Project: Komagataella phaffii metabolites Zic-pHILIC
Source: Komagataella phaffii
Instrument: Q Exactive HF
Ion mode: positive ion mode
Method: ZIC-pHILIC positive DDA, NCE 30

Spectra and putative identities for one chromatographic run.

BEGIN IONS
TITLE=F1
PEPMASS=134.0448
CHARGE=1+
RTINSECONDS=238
74.024 100 C2H4NO2+
88.039 80 C3H6NO2+
116.034 12 C4H6NO3+
134.045 10 C4H8NO4+ (precursor)
END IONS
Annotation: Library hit: Aspartic acid; C4H7NO4; [M+H]+; OC(=O)C(N)CC(=O)O. (Organic acids and derivatives / Carboxylic acids and derivatives)

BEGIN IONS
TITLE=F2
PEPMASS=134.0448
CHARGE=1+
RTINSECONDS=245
72.081 13
74.024 100 C2H4NO2+
88.039 82 C3H6NO2+
116.034 12 C4H6NO3+
134.045 8 C4H8NO4+ (precursor)
END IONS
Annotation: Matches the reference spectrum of Aspartic acid. Formula C4H7NO4, ion [M+H]+, structure NC(CC(=O)O)C(=O)O. Compound class: Organic acids and derivatives > Carboxylic acids and derivatives.

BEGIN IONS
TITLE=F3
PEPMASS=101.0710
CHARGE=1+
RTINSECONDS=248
52.967 4
56.050 19 C3H6N+
58.984 4
59.061 64 C2H7N2+
60.045 9 C2H6NO+
60.931 4
65.898 4
67.884 4
68.946 4
76.929 5
84.044 100 C4H6NO+
96.924 4
101.071 13 C4H9N2O+ (precursor)
END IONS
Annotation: Likely formula C4H8N2O ([M+H]+, ion C4H9N2O+). Class: Carboxylic acids and derivatives. Confidence 0.88.

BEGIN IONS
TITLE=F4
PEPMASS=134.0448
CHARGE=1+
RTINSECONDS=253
72.081 5
74.024 100 C2H4NO2+
88.039 81 C3H6NO2+
116.034 14 C4H6NO3+
134.045 10 C4H8NO4+ (precursor)
END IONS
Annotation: Aspartic acid, NC(CC(=O)O)C(=O)O; C4H7NO4, [M+H]+. No standard was run. Class: Carboxylic acids and derivatives. Confidence 0.97.
Possible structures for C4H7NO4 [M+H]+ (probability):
Aspartic acid, NC(CC(=O)O)C(=O)O, p=0.97
none of these, p=0.03

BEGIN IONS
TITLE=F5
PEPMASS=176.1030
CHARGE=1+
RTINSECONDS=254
70.065 18 C4H8N+
113.071 33 C5H9N2O+
114.055 5 C5H8NO2+
115.087 14 C5H11N2O+
116.071 7 C5H10NO2+ (piece *CCCC(N)C(=O)O)
159.077 100 C6H11N2O3+
176.103 4 C6H14N3O3+ (precursor)
END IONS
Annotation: [M+H]+, C6H13N3O3, C(CCNC(N)=O)C(N)C(=O)O, Citrulline [level 2]. Belongs to Organic acids and derivatives > Carboxylic acids and derivatives.

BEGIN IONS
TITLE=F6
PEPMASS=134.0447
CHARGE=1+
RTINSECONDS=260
74.024 100 C2H4NO2+
88.039 68 C3H6NO2+
116.034 16 C4H6NO3+
134.045 10 C4H8NO4+ (precursor)
END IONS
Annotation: Aspartic acid, NC(CC(=O)O)C(=O)O; C4H7NO4, [M+H]+. No standard was run. Class: Carboxylic acids and derivatives. Confidence 0.96.
Possible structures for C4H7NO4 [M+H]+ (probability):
Aspartic acid, NC(CC(=O)O)C(=O)O, p=0.96
none of these, p=0.04

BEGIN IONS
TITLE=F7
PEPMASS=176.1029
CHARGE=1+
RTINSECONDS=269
70.065 18 C4H8N+
113.071 31 C5H9N2O+
114.055 6 C5H8NO2+
115.087 14 C5H11N2O+
116.071 6 C5H10NO2+ (piece *CCCC(N)C(=O)O)
159.076 100 C6H11N2O3+
176.103 3 C6H14N3O3+ (precursor)
END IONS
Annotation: Neutral formula C6H13N3O3 ([M+H]+); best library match Citrulline, SMILES NC(=O)NCCCC(N)C(=O)O. Class: Organic acids and derivatives > Carboxylic acids and derivatives.

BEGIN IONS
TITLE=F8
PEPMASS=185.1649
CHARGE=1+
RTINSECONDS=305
58.065 6 C3H8N+
112.076 27 C6H10NO+
123.117 18 C9H15+
144.928 1
168.138 12 C10H18NO+
185.165 100 C10H21N2O+ (precursor)
END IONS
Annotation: The ion is C10H21N2O+. Confidence 1.00.

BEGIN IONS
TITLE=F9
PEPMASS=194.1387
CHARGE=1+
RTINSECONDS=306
51.927 1
58.065 4 C3H8N+
68.035 1
88.076 12 C4H10NO+
89.060 2 C4H9O2+
124.887 1
132.102 1 C6H14NO2+
134.086 1
135.044 7
135.117 2
147.080 1
151.097 1 C6H15O4+
194.139 100 C8H20NO4+ (precursor)
END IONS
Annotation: The ion is C8H20NO4+. Confidence 0.99.
Possible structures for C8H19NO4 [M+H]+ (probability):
2-[2-[2-(2-aminoethoxy)ethoxy]ethoxy]ethanol, NCCOCCOCCOCCO, p=0.21
2-[2-[2-(2-hydroxyethoxy)ethoxy]ethylamino]ethanol, OCCNCCOCCOCCO, p=0.09
none of these, p=0.70

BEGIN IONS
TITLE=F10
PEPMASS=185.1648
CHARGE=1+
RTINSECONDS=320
58.065 4 C3H8N+
112.076 27 C6H10NO+
123.117 19 C9H15+
168.138 12 C10H18NO+
185.165 100 C10H21N2O+ (precursor)
END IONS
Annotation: The ion is C10H21N2O+. Confidence 1.00.

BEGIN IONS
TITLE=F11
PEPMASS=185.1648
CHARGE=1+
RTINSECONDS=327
58.065 6 C3H8N+
112.076 25 C6H10NO+
123.117 20 C9H15+
128.953 1
144.927 5
168.138 10 C10H18NO+
185.165 100 C10H21N2O+ (precursor)
END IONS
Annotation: The ion is C10H21N2O+. Confidence 1.00.

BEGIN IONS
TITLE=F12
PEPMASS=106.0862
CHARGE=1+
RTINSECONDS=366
70.065 72 C4H8N+
88.076 100 C4H10NO+
106.086 100 C4H12NO2+ (precursor)
END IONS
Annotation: Diethanolamine, OCCNCCO; C4H11NO2, [M+H]+. No standard was run. Class: Organonitrogen compounds. Confidence 0.92.
Possible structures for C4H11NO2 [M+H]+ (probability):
Diethanolamine, OCCNCCO, p=0.92
none of these, p=0.08

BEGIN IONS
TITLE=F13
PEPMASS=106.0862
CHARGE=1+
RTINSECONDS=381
70.065 71 C4H8N+
88.076 100 C4H10NO+
106.086 89 C4H12NO2+ (precursor)
END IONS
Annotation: Diethanolamine, OCCNCCO; C4H11NO2, [M+H]+. No standard was run. Class: Organonitrogen compounds. Confidence 0.95.
Possible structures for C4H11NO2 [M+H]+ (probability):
Diethanolamine, OCCNCCO, p=0.95
none of these, p=0.05

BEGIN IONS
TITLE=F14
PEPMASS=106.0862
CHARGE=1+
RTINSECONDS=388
70.065 69 C4H8N+
88.076 100 C4H10NO+
106.086 88 C4H12NO2+ (precursor)
END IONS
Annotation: Diethanolamine, OCCNCCO; C4H11NO2, [M+H]+. No standard was run. Class: Organonitrogen compounds. Confidence 0.95.
Possible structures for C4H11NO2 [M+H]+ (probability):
Diethanolamine, OCCNCCO, p=0.95
none of these, p=0.05

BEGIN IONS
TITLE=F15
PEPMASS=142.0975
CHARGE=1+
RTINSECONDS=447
81.045 29 C4H5N2+ (piece *Cc1cnc[nH]1)
83.060 6 C4H7N2+ (piece *Cc1cnc[nH]1)
95.060 12 C5H7N2+
124.087 100 C6H10N3+
125.071 14 C6H9N2O+
142.098 44 C6H12N3O+ (precursor)
END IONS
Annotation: [M+H]+, C6H11N3O, NC(CO)Cc1cnc[nH]1, Histidinol [level 2]. Class: Organonitrogen compounds.

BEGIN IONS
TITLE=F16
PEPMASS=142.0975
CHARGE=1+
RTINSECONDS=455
81.045 35 C4H5N2+ (piece *Cc1cnc[nH]1)
83.060 4 C4H7N2+ (piece *Cc1cnc[nH]1)
95.060 12 C5H7N2+
124.087 100 C6H10N3+
125.071 13 C6H9N2O+
142.098 48 C6H12N3O+ (precursor)
END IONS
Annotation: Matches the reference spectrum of Histidinol. Formula C6H11N3O, ion [M+H]+, structure NC(CO)Cc1cnc[nH]1. Belongs to Organic nitrogen compounds / Organonitrogen compounds.

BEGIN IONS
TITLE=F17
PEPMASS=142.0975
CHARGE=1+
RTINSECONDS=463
81.045 36 C4H5N2+ (piece *Cc1cnc[nH]1)
83.060 5 C4H7N2+ (piece *Cc1cnc[nH]1)
95.060 8 C5H7N2+
107.060 3 C6H7N2+
124.087 100 C6H10N3+
125.071 15 C6H9N2O+
142.098 49 C6H12N3O+ (precursor)
END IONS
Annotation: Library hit: Histidinol; C6H11N3O; [M+H]+; NC(CO)Cc1cnc[nH]1. Belongs to Organic nitrogen compounds > Organonitrogen compounds.

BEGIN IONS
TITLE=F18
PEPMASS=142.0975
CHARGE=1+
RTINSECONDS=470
81.045 40 C4H5N2+ (piece *Cc1cnc[nH]1)
83.060 7 C4H7N2+ (piece *Cc1cnc[nH]1)
95.060 14 C5H7N2+
107.060 4 C6H7N2+
124.087 100 C6H10N3+
125.071 12 C6H9N2O+
142.098 51 C6H12N3O+ (precursor)
END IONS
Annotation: Neutral formula C6H11N3O ([M+H]+); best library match Histidinol, SMILES NC(CO)Cc1cnc[nH]1. Class: Organic nitrogen compounds / Organonitrogen compounds.
